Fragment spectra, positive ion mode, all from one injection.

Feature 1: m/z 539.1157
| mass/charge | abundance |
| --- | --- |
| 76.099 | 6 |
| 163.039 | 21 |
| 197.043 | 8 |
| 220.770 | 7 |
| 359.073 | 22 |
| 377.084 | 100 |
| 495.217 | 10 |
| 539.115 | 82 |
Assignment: Isochlorogenic acid A, O=C(C=Cc1ccc(O)c(O)c1)OC1CC(O)(C(=O)O)CC(OC(=O)C=Cc2ccc(O)c(O)c2)C1O or a close isomer (C25H24O12, [M+Na]+). (p = 0.90). RT 284 s.
Ranked candidates for C25H24O12 [M+Na]+: Cynarin, O=C(C=Cc1ccc(O)c(O)c1)OC1CC(OC(=O)C=Cc2ccc(O)c(O)c2)(C(=O)O)CC(O)C1O: 22%; Isochlorogenic acid A, O=C(C=Cc1ccc(O)c(O)c1)OC1CC(O)(C(=O)O)CC(OC(=O)C=Cc2ccc(O)c(O)c2)C1O: 20%; 3,4-di-O-caffeoylquinic acid, O=C(C=Cc1ccc(O)c(O)c1)OC1CC(O)(C(=O)O)CC(O)C1OC(=O)C=Cc1ccc(O)c(O)c1: 9%; 1,4-Dicaffeoylquinic acid, O=C(C=Cc1ccc(O)c(O)c1)OC1C(O)CC(OC(=O)C=Cc2ccc(O)c(O)c2)(C(=O)O)CC1O: 8%; other: 41%
Fragment ions: 163.039 = C9H7O3+; 197.043 = C7H10NaO5+; 359.073 = C16H16NaO8+; 377.084 = C16H18NaO9+; 539.115 = C25H24NaO12+ (precursor)

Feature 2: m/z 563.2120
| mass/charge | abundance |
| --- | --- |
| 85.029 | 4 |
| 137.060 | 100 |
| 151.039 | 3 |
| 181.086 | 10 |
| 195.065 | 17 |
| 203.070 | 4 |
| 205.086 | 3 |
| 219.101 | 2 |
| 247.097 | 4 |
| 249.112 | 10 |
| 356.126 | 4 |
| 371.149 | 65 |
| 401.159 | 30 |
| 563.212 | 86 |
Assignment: Ion formula C28H35O12+; adduct and structure open. Likely class: Lignan glycosides. (p = 0.99). RT 283 s.
Fragment ions: 137.060 = C8H9O2+; 181.086 = C10H13O3+; 195.065 = C10H11O4+; 203.070 = C12H11O3+; 247.097 = C14H15O4+; 371.149 = C21H23O6+; 401.159 = C22H25O7+; 563.212 = C28H35O12+ (precursor)

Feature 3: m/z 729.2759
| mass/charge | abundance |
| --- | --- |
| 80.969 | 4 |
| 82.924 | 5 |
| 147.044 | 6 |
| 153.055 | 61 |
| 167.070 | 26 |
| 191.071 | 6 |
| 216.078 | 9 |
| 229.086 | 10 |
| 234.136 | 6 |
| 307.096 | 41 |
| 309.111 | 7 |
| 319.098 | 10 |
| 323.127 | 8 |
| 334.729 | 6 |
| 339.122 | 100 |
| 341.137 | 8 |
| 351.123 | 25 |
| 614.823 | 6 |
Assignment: Unassigned. RT 280 s.

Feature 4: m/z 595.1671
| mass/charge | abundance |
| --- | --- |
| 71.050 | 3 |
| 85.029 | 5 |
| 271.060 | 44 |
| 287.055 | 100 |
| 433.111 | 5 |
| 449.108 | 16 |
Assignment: Ion formula C27H31O15+; adduct and structure open. Likely class: Flavonoids. (p = 1.00). RT 266 s.
Fragment ions: 85.029 = C4H5O2+; 271.060 = C15H11O5+; 287.055 = C15H11O6+; 449.108 = C21H21O11+

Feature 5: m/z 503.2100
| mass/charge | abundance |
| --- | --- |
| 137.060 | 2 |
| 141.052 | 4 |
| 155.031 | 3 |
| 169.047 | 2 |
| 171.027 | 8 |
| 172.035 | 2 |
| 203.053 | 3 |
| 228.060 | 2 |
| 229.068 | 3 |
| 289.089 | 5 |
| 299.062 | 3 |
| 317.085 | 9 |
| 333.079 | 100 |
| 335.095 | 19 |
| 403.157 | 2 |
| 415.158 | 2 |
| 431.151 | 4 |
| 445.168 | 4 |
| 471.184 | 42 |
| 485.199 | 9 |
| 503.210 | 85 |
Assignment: Ion C21H36NaO12+, likely [M+Na]+ of C21H36O12; structure open. Likely class: Fatty Acyls. (p = 0.97). RT 261 s.
Fragment ions: 141.052 = C5H10NaO3+; 171.027 = C5H8NaO5+; 289.089 = C10H18NaO8+; 317.085 = C11H18NaO9+; 333.079 = C11H18NaO10+; 335.095 = C11H20NaO10+; 471.184 = C20H32NaO11+ (CH4O lost); 485.199 = C21H34NaO11+ (H2O lost); 503.210 = C21H36NaO12+ (precursor)

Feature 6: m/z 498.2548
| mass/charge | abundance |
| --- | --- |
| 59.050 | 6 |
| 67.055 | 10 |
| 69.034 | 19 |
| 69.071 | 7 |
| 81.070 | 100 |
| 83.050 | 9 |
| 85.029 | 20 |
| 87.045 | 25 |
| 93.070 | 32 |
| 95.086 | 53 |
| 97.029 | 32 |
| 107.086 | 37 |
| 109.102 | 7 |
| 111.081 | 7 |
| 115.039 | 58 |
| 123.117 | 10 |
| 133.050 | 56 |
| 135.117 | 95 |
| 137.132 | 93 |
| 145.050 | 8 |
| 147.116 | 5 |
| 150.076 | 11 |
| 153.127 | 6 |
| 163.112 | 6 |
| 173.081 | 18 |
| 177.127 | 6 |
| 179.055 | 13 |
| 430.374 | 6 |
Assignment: Ion C21H40NO12+, likely [M+NH4]+ of C21H36O12; structure open. (p = 0.93). RT 270 s.
Fragment ions: 59.050 = C3H7O+; 67.055 = C5H7+; 69.034 = C4H5O+; 69.071 = C5H9+; 81.070 = C6H9+; 83.050 = C5H7O+; 85.029 = C4H5O2+; 87.045 = C4H7O2+; 93.070 = C7H9+; 95.086 = C7H11+; 97.029 = C5H5O2+; 107.086 = C8H11+; 109.102 = C8H13+; 111.081 = C7H11O+; 115.039 = C5H7O3+; 123.117 = C9H15+; 133.050 = C5H9O4+; 135.117 = C10H15+; 137.132 = C10H17+; 145.050 = C6H9O4+; 150.076 = C5H12NO4+; 153.127 = C10H17O+; 163.112 = C11H15O+; 173.081 = C8H13O4+; 179.055 = C6H11O6+

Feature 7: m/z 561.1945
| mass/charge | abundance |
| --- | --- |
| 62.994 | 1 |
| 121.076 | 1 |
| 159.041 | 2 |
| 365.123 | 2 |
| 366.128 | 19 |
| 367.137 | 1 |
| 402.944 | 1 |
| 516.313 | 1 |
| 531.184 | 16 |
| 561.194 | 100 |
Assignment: Ion C26H34NaO12+, likely [M+Na]+ of C26H34O12; structure open. (p = 0.94). RT 269 s.
Ranked candidates for C26H34O12 [M+Na]+: COc1cc(C(=O)C(CO)Oc2ccc(CCCOC3OC(CO)C(O)C(O)C3O)cc2OC)ccc1O (in silico): 14%; other: 86%
Fragment ions: 365.123 = C16H22NaO8+; 366.128 = C16H23NaO8+•; 367.137 = C16H24NaO8+; 531.184 = C25H32NaO11+ (CH2O lost); 561.194 = C26H34NaO12+ (precursor)

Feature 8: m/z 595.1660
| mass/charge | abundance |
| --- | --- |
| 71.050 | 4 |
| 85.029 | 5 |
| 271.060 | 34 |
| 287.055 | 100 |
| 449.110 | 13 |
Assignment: Ion formula C27H31O15+; adduct and structure open. Likely class: Flavonoids. (p = 1.00). RT 268 s.
Fragment ions: 85.029 = C4H5O2+; 271.060 = C15H11O5+; 287.055 = C15H11O6+; 449.110 = C21H21O11+

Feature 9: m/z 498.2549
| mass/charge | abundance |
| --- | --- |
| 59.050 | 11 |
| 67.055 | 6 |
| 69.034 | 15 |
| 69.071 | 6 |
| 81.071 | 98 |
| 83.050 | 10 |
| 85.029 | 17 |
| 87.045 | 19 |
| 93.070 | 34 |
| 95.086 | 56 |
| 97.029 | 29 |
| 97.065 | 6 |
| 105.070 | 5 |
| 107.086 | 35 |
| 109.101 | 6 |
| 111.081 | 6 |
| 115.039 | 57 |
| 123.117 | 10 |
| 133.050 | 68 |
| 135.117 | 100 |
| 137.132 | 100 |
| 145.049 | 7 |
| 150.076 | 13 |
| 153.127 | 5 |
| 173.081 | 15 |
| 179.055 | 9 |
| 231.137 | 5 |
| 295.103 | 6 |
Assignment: Ion C21H40NO12+, likely [M+NH4]+ of C21H36O12; structure open. (p = 0.95). RT 269 s.
Fragment ions: 59.050 = C3H7O+; 67.055 = C5H7+; 69.034 = C4H5O+; 69.071 = C5H9+; 81.071 = C6H9+; 83.050 = C5H7O+; 85.029 = C4H5O2+; 87.045 = C4H7O2+; 93.070 = C7H9+; 95.086 = C7H11+; 97.029 = C5H5O2+; 97.065 = C6H9O+; 105.070 = C8H9+; 107.086 = C8H11+; 109.101 = C8H13+; 111.081 = C7H11O+; 115.039 = C5H7O3+; 123.117 = C9H15+; 133.050 = C5H9O4+; 135.117 = C10H15+; 137.132 = C10H17+; 145.049 = C6H9O4+; 150.076 = C5H12NO4+; 153.127 = C10H17O+; 173.081 = C8H13O4+; 295.103 = C11H19O9+

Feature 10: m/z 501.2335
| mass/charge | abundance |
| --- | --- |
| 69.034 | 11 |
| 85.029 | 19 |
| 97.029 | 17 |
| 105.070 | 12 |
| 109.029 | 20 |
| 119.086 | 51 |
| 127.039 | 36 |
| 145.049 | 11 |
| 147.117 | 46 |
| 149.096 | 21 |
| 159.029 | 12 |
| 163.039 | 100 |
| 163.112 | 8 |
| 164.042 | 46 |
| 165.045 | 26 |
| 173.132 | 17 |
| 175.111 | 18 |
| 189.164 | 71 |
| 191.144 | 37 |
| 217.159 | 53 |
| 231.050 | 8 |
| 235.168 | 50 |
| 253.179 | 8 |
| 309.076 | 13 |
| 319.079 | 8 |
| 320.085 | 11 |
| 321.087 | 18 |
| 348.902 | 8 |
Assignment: Ion formula C24H37O11+; adduct and structure open. (p = 0.94). RT 286 s.
Fragment ions: 69.034 = C4H5O+; 85.029 = C4H5O2+; 97.029 = C5H5O2+; 105.070 = C8H9+; 109.029 = C6H5O2+; 119.086 = C9H11+; 127.039 = C6H7O3+; 147.117 = C11H15+; 149.096 = C10H13O+; 159.029 = C6H7O5+; 163.039 = C9H7O3+; 163.112 = C11H15O+; 189.164 = C14H21+; 191.144 = C13H19O+; 217.159 = C15H21O+; 231.050 = C9H11O7+

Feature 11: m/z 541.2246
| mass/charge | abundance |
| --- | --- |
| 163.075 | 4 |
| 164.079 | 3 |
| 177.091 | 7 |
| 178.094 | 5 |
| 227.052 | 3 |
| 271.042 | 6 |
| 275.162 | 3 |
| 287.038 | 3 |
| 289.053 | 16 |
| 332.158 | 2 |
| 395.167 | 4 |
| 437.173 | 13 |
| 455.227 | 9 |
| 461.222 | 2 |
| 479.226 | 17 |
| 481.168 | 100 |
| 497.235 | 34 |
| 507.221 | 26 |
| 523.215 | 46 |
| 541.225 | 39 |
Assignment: Ion C24H38NaO12+, likely [M+Na]+ of C24H38O12; structure open. (p = 0.94). RT 282 s.
Fragment ions: 163.075 = C10H11O2+; 289.053 = C9H14NaO9+; 455.227 = C21H36NaO9+ (C3H2O3 lost); 479.226 = C23H36NaO9+ (CH2O3 lost); 481.168 = C21H30NaO11+ (C3H8O lost); 523.215 = C24H36NaO11+ (H2O lost); 541.225 = C24H38NaO12+ (precursor)

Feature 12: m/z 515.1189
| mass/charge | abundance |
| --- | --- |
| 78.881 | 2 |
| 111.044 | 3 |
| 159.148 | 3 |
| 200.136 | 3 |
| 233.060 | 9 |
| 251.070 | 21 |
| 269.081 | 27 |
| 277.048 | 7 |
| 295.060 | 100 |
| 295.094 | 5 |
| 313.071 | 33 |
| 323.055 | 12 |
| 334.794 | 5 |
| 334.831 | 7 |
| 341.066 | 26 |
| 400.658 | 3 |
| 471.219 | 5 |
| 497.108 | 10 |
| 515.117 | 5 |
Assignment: Ion formula C25H23O12+; adduct and structure open. (p = 0.99). RT 268 s.
Ranked candidates for C25H22O12 [M+H]+: O=C(O)C1=CC(O)C(O)C(OC(=O)C2=Cc3cc(O)c(O)cc3C(c3ccc(O)c(O)c3)C2C(=O)O)C1: 23%; O=C(O)C=Cc1ccc(O)c2c1C(C(=O)OC1CC(C(=O)O)=CC(O)C1O)C(c1ccc(O)c(O)c1)O2: 5%; other: 72%
Fragment ions: 233.060 = C16H9O2+; 251.070 = C16H11O3+; 269.081 = C16H13O4+; 295.060 = C17H11O5+; 313.071 = C17H13O6+; 323.055 = C18H11O6+; 341.066 = C18H13O7+; 497.108 = C25H21O11+ (H2O lost); 515.117 = C25H23O12+ (precursor)

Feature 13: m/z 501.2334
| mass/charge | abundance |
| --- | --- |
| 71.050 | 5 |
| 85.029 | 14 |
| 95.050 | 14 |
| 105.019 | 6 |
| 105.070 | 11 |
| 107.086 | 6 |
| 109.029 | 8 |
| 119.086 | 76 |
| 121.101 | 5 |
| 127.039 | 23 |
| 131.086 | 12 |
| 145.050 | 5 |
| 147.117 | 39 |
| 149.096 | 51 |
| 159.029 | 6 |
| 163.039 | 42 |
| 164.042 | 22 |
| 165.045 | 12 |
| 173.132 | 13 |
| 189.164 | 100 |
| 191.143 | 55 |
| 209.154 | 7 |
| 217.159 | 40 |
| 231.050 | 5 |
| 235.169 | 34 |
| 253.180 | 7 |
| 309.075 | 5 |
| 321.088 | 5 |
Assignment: Ion formula C24H37O11+; adduct and structure open. (p = 0.94). RT 281 s.
Fragment ions: 71.050 = C4H7O+; 85.029 = C4H5O2+; 95.050 = C6H7O+; 105.019 = C3H5O4+; 105.070 = C8H9+; 107.086 = C8H11+; 109.029 = C6H5O2+; 119.086 = C9H11+; 121.101 = C9H13+; 127.039 = C6H7O3+; 131.086 = C10H11+; 145.050 = C6H9O4+; 147.117 = C11H15+; 149.096 = C10H13O+; 159.029 = C6H7O5+; 163.039 = C9H7O3+; 189.164 = C14H21+; 191.143 = C13H19O+; 209.154 = C13H21O2+; 217.159 = C15H21O+; 231.050 = C9H11O7+; 235.169 = C15H23O2+; 253.180 = C15H25O3+

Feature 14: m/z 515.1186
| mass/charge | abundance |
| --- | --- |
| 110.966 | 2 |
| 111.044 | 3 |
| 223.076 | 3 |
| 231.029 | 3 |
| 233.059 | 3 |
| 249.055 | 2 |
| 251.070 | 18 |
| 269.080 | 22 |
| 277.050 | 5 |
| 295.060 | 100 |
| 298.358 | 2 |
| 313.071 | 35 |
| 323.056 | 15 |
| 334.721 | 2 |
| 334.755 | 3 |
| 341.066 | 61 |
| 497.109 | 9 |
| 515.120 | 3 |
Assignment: Ion C25H23O12+, likely [M+H]+ of C25H22O12; structure open. (p = 0.95). RT 261 s.
Ranked candidates for C25H22O12 [M+H]+: O=C(O)C1=CC(O)C(O)C(OC(=O)C2=Cc3cc(O)c(O)cc3C(c3ccc(O)c(O)c3)C2C(=O)O)C1: 9%; O=C(O)C=Cc1ccc(O)c2c1C(C(=O)OC1CC(C(=O)O)=CC(O)C1O)C(c1ccc(O)c(O)c1)O2: 3%; other: 88%
Fragment ions: 277.050 = C17H9O4+; 295.060 = C17H11O5+; 313.071 = C17H13O6+; 323.056 = C18H11O6+; 341.066 = C18H13O7+; 497.109 = C25H21O11+ (H2O lost); 515.120 = C25H23O12+ (precursor)

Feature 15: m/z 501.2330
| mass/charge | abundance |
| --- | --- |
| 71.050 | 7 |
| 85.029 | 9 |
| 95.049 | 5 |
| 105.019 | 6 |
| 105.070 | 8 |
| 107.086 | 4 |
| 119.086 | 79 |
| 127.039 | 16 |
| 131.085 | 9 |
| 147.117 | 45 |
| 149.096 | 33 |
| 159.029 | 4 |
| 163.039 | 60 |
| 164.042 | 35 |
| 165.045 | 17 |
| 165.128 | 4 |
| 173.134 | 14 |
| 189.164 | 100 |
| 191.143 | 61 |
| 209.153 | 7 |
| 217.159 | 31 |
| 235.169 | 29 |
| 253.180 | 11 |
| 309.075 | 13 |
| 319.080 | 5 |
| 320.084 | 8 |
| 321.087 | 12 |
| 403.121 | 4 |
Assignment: Ion formula C24H37O11+; adduct and structure open. (p = 0.94). RT 284 s.
Fragment ions: 71.050 = C4H7O+; 85.029 = C4H5O2+; 95.049 = C6H7O+; 105.019 = C3H5O4+; 105.070 = C8H9+; 107.086 = C8H11+; 119.086 = C9H11+; 127.039 = C6H7O3+; 131.085 = C10H11+; 147.117 = C11H15+; 149.096 = C10H13O+; 159.029 = C6H7O5+; 163.039 = C9H7O3+; 173.134 = C13H17+; 189.164 = C14H21+; 191.143 = C13H19O+; 217.159 = C15H21O+; 235.169 = C15H23O2+; 253.180 = C15H25O3+

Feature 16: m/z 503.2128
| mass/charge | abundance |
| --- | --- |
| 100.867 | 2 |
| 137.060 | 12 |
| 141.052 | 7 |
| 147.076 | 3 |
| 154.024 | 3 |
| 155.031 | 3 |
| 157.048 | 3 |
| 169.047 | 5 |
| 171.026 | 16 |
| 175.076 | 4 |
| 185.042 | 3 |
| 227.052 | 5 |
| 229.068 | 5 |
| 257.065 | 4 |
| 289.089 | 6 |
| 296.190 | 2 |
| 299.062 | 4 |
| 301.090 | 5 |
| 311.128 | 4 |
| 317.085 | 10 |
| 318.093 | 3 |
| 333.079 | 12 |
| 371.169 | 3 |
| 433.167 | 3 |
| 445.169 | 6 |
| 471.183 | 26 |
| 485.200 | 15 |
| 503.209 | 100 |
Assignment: Ion C21H36NaO12+, likely [M+Na]+ of C21H36O12; structure open. (p = 0.95). RT 265 s.
Fragment ions: 137.060 = C8H9O2+; 141.052 = C5H10NaO3+; 157.048 = C5H10NaO4+; 175.076 = C11H11O2+; 185.042 = C6H10NaO5+; 229.068 = C8H14NaO6+; 257.065 = C9H14NaO7+; 299.062 = C9H15O11+; 301.090 = C11H18NaO8+; 317.085 = C11H18NaO9+; 333.079 = C11H18NaO10+; 371.169 = C16H28NaO8+; 445.169 = C18H30NaO11+ (C3H6O lost); 471.183 = C20H32NaO11+ (CH4O lost); 485.200 = C21H34NaO11+ (H2O lost); 503.209 = C21H36NaO12+ (precursor)

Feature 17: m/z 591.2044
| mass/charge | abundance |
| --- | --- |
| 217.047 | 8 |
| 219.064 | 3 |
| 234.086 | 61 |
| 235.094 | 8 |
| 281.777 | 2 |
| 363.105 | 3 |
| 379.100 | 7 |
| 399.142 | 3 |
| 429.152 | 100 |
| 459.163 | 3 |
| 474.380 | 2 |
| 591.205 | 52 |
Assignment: Ion C27H36NaO13+, likely [M+Na]+ of C27H36O13; structure open. Likely class: Organooxygen compounds. (p = 0.99). RT 263 s.
Ranked candidates for C27H36O13 [M+Na]+: COc1cc(C(=O)C(CO)Oc2c(OC)cc(CCCO)cc2OC)ccc1OC1OC(CO)C(O)C(O)C1O (in silico): 19%; other: 81%
Fragment ions: 217.047 = C10H10NaO4+; 234.086 = C11H15NaO4+•; 235.094 = C11H16NaO4+; 379.100 = C16H20NaO9+; 429.152 = C21H26NaO8+; 591.205 = C27H36NaO13+ (precursor)

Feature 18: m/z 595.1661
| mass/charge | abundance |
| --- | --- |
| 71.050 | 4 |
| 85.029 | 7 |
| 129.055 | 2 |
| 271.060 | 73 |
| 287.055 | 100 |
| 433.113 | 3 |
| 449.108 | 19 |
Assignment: Ion formula C27H31O15+; adduct and structure open. (p = 1.00). RT 267 s.
Fragment ions: 85.029 = C4H5O2+; 271.060 = C15H11O5+; 287.055 = C15H11O6+; 449.108 = C21H21O11+

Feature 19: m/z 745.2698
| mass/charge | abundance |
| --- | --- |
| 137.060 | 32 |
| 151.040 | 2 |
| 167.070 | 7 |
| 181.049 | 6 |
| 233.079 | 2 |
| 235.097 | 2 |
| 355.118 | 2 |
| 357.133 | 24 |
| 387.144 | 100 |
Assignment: Unassigned. RT 281 s.

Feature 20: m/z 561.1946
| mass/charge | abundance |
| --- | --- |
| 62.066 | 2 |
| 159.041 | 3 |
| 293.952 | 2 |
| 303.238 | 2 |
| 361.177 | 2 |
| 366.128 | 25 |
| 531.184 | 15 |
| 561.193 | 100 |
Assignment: Ion C26H34NaO12+, likely [M+Na]+ of C26H34O12; structure open. (p = 0.92). RT 270 s.
Ranked candidates for C26H34O12 [M+Na]+: COc1cc(C(=O)C(CO)Oc2ccc(CCCOC3OC(CO)C(O)C(O)C3O)cc2OC)ccc1O (in silico): 14%; other: 86%
Fragment ions: 366.128 = C16H23NaO8+•; 531.184 = C25H32NaO11+ (CH2O lost); 561.193 = C26H34NaO12+ (precursor)

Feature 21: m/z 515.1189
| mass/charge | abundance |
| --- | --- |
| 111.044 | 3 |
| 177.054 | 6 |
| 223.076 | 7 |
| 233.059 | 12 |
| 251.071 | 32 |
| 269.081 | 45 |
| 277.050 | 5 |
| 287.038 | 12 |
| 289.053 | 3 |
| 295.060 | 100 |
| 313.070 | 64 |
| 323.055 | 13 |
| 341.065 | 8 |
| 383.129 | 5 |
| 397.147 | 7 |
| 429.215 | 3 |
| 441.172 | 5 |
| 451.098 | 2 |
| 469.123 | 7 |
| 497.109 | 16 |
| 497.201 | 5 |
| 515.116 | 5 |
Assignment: Ion formula C25H23O12+; adduct and structure open. (p = 0.99). RT 272 s.
Ranked candidates for C25H22O12 [M+H]+: O=C(O)C1=CC(O)C(O)C(OC(=O)C2=Cc3cc(O)c(O)cc3C(c3ccc(O)c(O)c3)C2C(=O)O)C1: 23%; O=C(O)C=Cc1ccc(O)c2c1C(C(=O)OC1CC(C(=O)O)=CC(O)C1O)C(c1ccc(O)c(O)c1)O2: 5%; other: 72%
Fragment ions: 223.076 = C15H11O2+; 251.071 = C16H11O3+; 269.081 = C16H13O4+; 277.050 = C17H9O4+; 295.060 = C17H11O5+; 313.070 = C17H13O6+; 323.055 = C18H11O6+; 497.109 = C25H21O11+ (H2O lost); 515.116 = C25H23O12+ (precursor)

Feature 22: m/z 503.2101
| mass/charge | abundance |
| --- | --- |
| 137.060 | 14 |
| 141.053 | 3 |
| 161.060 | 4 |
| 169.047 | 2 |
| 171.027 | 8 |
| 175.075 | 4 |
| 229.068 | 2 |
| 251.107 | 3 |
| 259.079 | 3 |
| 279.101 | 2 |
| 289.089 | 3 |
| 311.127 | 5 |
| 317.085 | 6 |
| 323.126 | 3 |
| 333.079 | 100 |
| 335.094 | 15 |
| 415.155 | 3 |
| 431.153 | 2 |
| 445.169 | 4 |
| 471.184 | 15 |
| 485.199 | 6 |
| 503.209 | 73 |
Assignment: Ion C21H36NaO12+, likely [M+Na]+ of C21H36O12; structure open. Likely class: Fatty Acyls. (p = 0.97). RT 262 s.
Fragment ions: 137.060 = C8H9O2+; 171.027 = C5H8NaO5+; 317.085 = C11H18NaO9+; 333.079 = C11H18NaO10+; 445.169 = C18H30NaO11+ (C3H6O lost); 471.184 = C20H32NaO11+ (CH4O lost); 485.199 = C21H34NaO11+ (H2O lost); 503.209 = C21H36NaO12+ (precursor)

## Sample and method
Sample origin: Chrysanthemum
Acquired on: Orbitrap Fusion
Run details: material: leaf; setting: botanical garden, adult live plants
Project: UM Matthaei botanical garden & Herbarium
